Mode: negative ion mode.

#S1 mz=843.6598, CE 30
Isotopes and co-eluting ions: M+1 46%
783.638|100 C45H88N2O6P-
168.043|92 C4H11NO4P-
78.959|81 O3P-
87.076|5
784.645|5
61.988|4
87.070|2
Assignment: [M+HCOO]- of SM 41:2;O2, C46H91N2O6P (rule-based lipid annotation). Only the total of carbons and double bonds is known. Retention time: 1223 s.

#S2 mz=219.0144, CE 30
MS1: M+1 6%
129.019|100 C5H5O4-
71.014|94 C3H3O2-
111.009|94 C5H3O3-
99.009|89 C4H3O3-
57.034|48 C3H5O-
85.029|47 C4H5O2-
83.014|19 C4H3O2-
67.019|14 C4H3O-
73.029|13 C3H5O2-
68.998|11 C3HO2-
173.009|10 C6H5O6-
59.013|9 C2H3O2-
203.218|8
Assignment: Ion formula C7H7O8-; adduct and structure open. Estimated probability 0.99. Retention time: 1212 s.

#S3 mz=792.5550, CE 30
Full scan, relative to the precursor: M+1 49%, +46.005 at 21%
283.264|100 C18H35O2-
329.248|91 C22H33O2-
285.259|21 C21H33-
792.556|20 precursor
140.012|14 C2H7NO4P-
480.309|10 C23H47NO7P-
78.959|9 O3P-
196.038|6 C5H11NO5P-
284.268|5
283.234|4
732.572|4
255.234|4
231.211|3
309.976|3
650.326|3
216.942|2
541.643|2
161.971|2
171.084|2
266.196|2
Assignment: Head-group and chain ions give phosphatidylethanolamine: PE 18:0_22:5, C45H80NO8P, [M-H]-. Chain lengths come from the fragments; sn-positions and double-bond positions are open. Retention time: 1218 s.

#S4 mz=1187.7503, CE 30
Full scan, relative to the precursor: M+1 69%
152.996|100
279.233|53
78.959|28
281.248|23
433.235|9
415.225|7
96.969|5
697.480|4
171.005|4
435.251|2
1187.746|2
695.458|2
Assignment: Unknown. Retention time: 1215 s.

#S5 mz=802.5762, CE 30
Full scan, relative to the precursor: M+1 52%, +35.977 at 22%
327.233|100 C22H31O2-
283.242|47
802.576|45 precursor
492.346|40 C25H51NO6P-
78.959|23 O3P-
196.038|19 C5H11NO5P-
59.013|18 C2H3O2-
140.012|18 C2H7NO4P-
474.336|17 C25H49NO5P-
295.300|11 C20H39O-
229.197|8 C17H25-
279.233|7 C18H31O2-
756.622|6
743.609|6
89.024|6 C3H5O3-
594.570|6
101.024|6 C4H5O3-
168.044|5 C4H11NO4P-
281.250|5
742.533|3
593.569|3
71.014|3
Assignment: Likely formula C47H82NO7P ([M-H]-, ion C47H81NO7P-). Likely class: Glycerophospholipids. Estimated probability 0.96. Retention time: 1221 s.

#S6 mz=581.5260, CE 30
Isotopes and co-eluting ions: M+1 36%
535.521|100 C34H67N2O2-
297.291|65 C18H37N2O-
545.026|9
231.819|9
358.664|9
392.259|8
254.249|8 C16H32NO-
561.329|8
400.766|8
Assignment: Ion formula C35H69N2O4-; adduct and structure open. Likely class: Fatty Acyls. Estimated probability 0.97. Retention time: 1212 s.

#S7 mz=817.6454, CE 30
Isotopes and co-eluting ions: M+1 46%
757.622|100 C43H86N2O6P-
168.043|90 C4H11NO4P-
78.959|72 O3P-
61.988|18
758.628|8
281.249|3
Assignment: sphingomyelin; SM 39:1;O2; C44H89N2O6P; [M+HCOO]-. Retention time: 1217 s.

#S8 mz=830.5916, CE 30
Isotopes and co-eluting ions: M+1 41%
279.233|100 C18H31O2-
283.264|44 C18H35O2-
168.043|44 C4H11NO4P-
770.629|42
78.959|39 O3P-
281.248|18 C18H33O2-
769.625|15
508.342|3
282.251|3
61.988|3
284.269|2
Assignment: Likely formula C44H84NO8P ([M+HCOO]-, ion C45H85NO10P-). Likely class: Glycerophospholipids. Estimated probability 0.96. Retention time: 1212 s.

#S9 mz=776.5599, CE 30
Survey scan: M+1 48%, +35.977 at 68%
329.248|100 C22H33O2-
776.558|47 precursor
285.258|26 C21H33-
78.959|20 O3P-
464.313|19 C23H47NO6P-
140.012|7 C2H7NO4P-
327.230|7 C15H36O5P-
264.170|5
446.305|5 C23H45NO5P-
338.942|5
432.390|5
59.013|5 C2H3O2-
231.211|5
275.801|4
Assignment: Likely formula C45H80NO7P ([M-H]-, ion C45H79NO7P-). Likely class: Glycerophospholipids. Estimated probability 0.99. Retention time: 1222 s.

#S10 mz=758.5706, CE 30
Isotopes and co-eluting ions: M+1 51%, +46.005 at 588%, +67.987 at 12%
281.248|100 C18H33O2-
297.280|35 C19H37O2-
758.567|12 precursor
140.012|4 C2H7NO4P-
78.959|3
282.252|3
550.026|3
588.344|3
336.700|2
412.985|2
283.261|2
196.038|2
336.742|2
311.990|2
277.814|2
373.812|2
Assignment: Level 3: PE 18:1_19:0 | C42H82NO8P | [M-H]-. Retention time: 1228 s.

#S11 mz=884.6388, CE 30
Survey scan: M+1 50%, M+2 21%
305.249|100 C20H33O2-
311.295|45 C20H39O2-
333.281|43 C22H37O2-
824.618|24 C47H87NO8P-
283.265|22
224.069|3
168.043|3
78.959|3
827.941|3
333.244|2
279.231|2
305.284|2
516.742|2
Assignment: phosphatidylcholine; PC 40:3; C48H90NO8P; [M+HCOO]-. Retention time: 1212 s.

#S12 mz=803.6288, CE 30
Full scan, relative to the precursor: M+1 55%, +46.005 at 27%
743.608|100 C42H84N2O6P-
168.043|71 C4H11NO4P-
78.959|58 O3P-
281.249|6 C18H33O2-
279.233|6 C18H31O2-
Assignment: SM 38:1;O2, C43H87N2O6P, [M+HCOO]-; sphingomyelin by its class-specific fragments. Sum composition; the individual chains are not resolved. Retention time: 1217 s.

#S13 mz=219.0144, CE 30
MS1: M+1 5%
129.019|100 C5H5O4-
111.009|72 C5H3O3-
71.014|64 C3H3O2-
99.008|57 C4H3O3-
57.034|52 C3H5O-
85.029|39 C4H5O2-
83.014|24 C4H3O2-
73.029|14 C3H5O2-
173.009|13 C6H5O6-
158.894|8
68.998|7 C3HO2-
67.019|6 C4H3O-
Assignment: Ion formula C7H7O8-; adduct and structure open. Estimated probability 0.99. Retention time: 1225 s.

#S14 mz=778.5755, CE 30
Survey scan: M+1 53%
331.264|100 C22H35O2-
329.249|27 C22H33O2-
778.575|25 precursor
359.295|10 C24H39O2-
78.959|10 O3P-
464.313|10 C23H47NO6P-
333.280|9 C22H37O2-
466.328|8
285.259|8 C21H33-
140.012|7 C2H7NO4P-
446.305|6 C23H45NO5P-
196.038|5 C5H11NO5P-
332.268|4
59.013|3
287.274|3
267.269|2
Assignment: Likely formula C45H82NO7P ([M-H]-, ion C45H81NO7P-). Likely class: Glycerophospholipids. Estimated probability 0.96. Retention time: 1221 s.

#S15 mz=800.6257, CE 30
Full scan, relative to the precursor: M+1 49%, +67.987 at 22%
754.618|100 C44H84NO8-
89.024|80 C3H5O3-
59.013|74 C2H3O2-
592.567|73 C38H74NO3-
101.024|57 C4H5O3-
336.328|47
71.014|45 C3H3O2-
119.035|19 C4H7O4-
113.024|15 C5H5O3-
549.538|14
265.758|12
81.041|11
104.002|10
Assignment: Ion formula C45H86NO10-; adduct and structure open. Likely class: Sphingolipids. Estimated probability 0.98. Retention time: 1226 s.

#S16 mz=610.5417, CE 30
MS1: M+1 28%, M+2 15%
564.535|100 C36H70NO3-
308.295|54 C20H38NO-
263.239|12
237.223|12 C16H29O-
416.987|7
255.825|6
265.254|6 C18H33O-
358.797|6
117.041|6
529.420|6
182.215|5
202.845|5
66.911|5
51.895|5
Assignment: Ion formula C37H72NO5-; adduct and structure open. Likely class: Sphingolipids. Estimated probability 1.00. Retention time: 1226 s.

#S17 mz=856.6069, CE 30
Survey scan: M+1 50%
305.249|100 C20H33O2-
168.043|55 C4H11NO4P-
796.622|51
283.264|49 C18H35O2-
78.959|42 O3P-
169.046|8
279.236|8
351.326|7 C23H43O2-
786.766|7
366.220|6 C20H33NO3P-
141.011|6
123.076|6
54.992|5
Assignment: Likely formula C46H86NO8P ([M+HCOO]-, ion C47H87NO10P-). Likely class: Glycerophospholipids. Estimated probability 0.98. Retention time: 1220 s.

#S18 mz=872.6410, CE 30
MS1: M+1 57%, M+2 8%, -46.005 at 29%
307.265|100
279.233|69 C18H31O2-
297.280|32 C19H37O2-
812.611|21
325.310|18 C21H41O2-
281.249|11
339.841|11
78.959|10 O3P-
363.944|10
80.957|9
400.995|8
61.988|8
Assignment: Ion formula C48H91NO10P-; adduct and structure open. Likely class: Glycerophospholipids. Estimated probability 1.00. Retention time: 1220 s.

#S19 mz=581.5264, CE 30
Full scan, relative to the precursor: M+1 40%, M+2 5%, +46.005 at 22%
535.522|100 C34H67N2O2-
297.294|27
190.943|23
138.945|20
89.010|20
Assignment: Ion formula C35H69N2O4-; adduct and structure open. Likely class: Fatty Acyls. Estimated probability 0.93. Retention time: 1223 s.

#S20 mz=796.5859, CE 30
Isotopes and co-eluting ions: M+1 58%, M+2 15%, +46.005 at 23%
333.280|100 C22H37O2-
283.265|44
305.248|22 C20H33O2-
796.582|15 precursor
337.313|7
279.233|7 C18H31O2-
311.295|5 C20H39O2-
777.466|5
140.012|5 C2H7NO4P-
331.265|4
544.069|4
181.180|4
255.232|4 C16H31O2-
77.079|4
257.737|4
56.034|3
Assignment: PE 18:0_22:3, C45H84NO8P, [M-H]-; phosphatidylethanolamine by its class-specific fragments. Retention time: 1228 s.

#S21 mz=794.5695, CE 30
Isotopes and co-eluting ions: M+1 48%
331.264|100 C22H35O2-
283.264|69 C18H35O2-
255.233|63 C16H31O2-
256.236|55
303.234|33 C20H31O2-
311.296|25 C20H39O2-
794.568|21 precursor
284.268|19
257.240|16
734.595|15
78.959|15 O3P-
196.038|8 C5H11NO5P-
140.012|7 C2H7NO4P-
477.350|5 C29H50O3P-
733.595|5
555.939|5
459.041|4
330.251|4
520.367|3
311.052|3
588.455|3
279.230|3
Assignment: Lipid: PE 40:4 (C45H82NO8P, [M-H]-). Retention time: 1228 s.

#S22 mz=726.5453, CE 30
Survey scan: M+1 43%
279.233|100 C18H31O2-
281.249|21 C18H33O2-
726.545|14 precursor
78.959|5 O3P-
280.918|2
268.861|2
502.204|2
279.210|2
569.320|2
143.830|2
Assignment: Likely formula C41H78NO7P ([M-H]-, ion C41H77NO7P-). Likely class: Glycerophospholipids. Estimated probability 0.91. Retention time: 1218 s.

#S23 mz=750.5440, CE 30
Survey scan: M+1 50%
303.233|100 C20H31O2-
331.265|30 C22H35O2-
464.316|18 C23H47NO6P-
750.546|17 precursor
78.959|15 O3P-
259.243|5 C19H31-
446.301|4
196.039|4 C5H11NO5P-
140.012|4 C2H7NO4P-
436.283|4
59.013|3
613.128|3
435.772|3
338.981|3
267.269|3
190.186|2
239.239|2
309.854|2
155.111|2
Assignment: Likely formula C43H78NO7P ([M-H]-, ion C43H77NO7P-). Likely class: Glycerophospholipids. Estimated probability 0.97. Retention time: 1217 s.

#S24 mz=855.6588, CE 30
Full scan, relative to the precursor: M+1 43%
795.641|100
78.959|68 O3P-
168.043|66 C4H11NO4P-
283.264|25 C18H35O2-
303.233|12 C20H31O2-
410.955|7
226.846|7
603.845|6
409.754|6
230.162|6
88.962|6
150.863|5
50.950|5
119.036|5
Assignment: Lipid: SM 42:3;O2 (C47H91N2O6P, [M+HCOO]-). Only the total of carbons and double bonds is known. Retention time: 1216 s.

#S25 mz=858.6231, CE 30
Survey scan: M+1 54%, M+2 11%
279.233|100 C18H31O2-
307.264|91 C20H35O2-
798.616|40 C46H87O8P-•
311.296|38 C20H39O2-
168.043|37 C4H11NO4P-
78.959|36 O3P-
283.264|33 C18H35O2-
281.248|19 C18H33O2-
224.069|5 C7H15NO5P-
309.281|4
797.652|4
703.931|3
150.178|3
267.290|3
64.885|2
158.831|2
54.959|2
Assignment: [M+HCOO]- of PC 38:2, C46H88NO8P. Estimated probability 0.97. Retention time: 1218 s.

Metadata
MS platform: Thermo Q Exactive Orbitrap
Study design: Heart lipidomics of wild type and CHCHD10 S55L heterozygous knock-in mice fed a control or high fat diet from in utero until 75 days. The study tests how high fat diet alters the heart lipid profile in mutant versus wild type mice.
Sample metadata: run type: pooled QC; method: negative mode; sample source: Heart; chromatography: Reversed phase; Imtakt Cadenza CD-C18 (150 x 2.1mm, 3um); treatment: Control Diet
Data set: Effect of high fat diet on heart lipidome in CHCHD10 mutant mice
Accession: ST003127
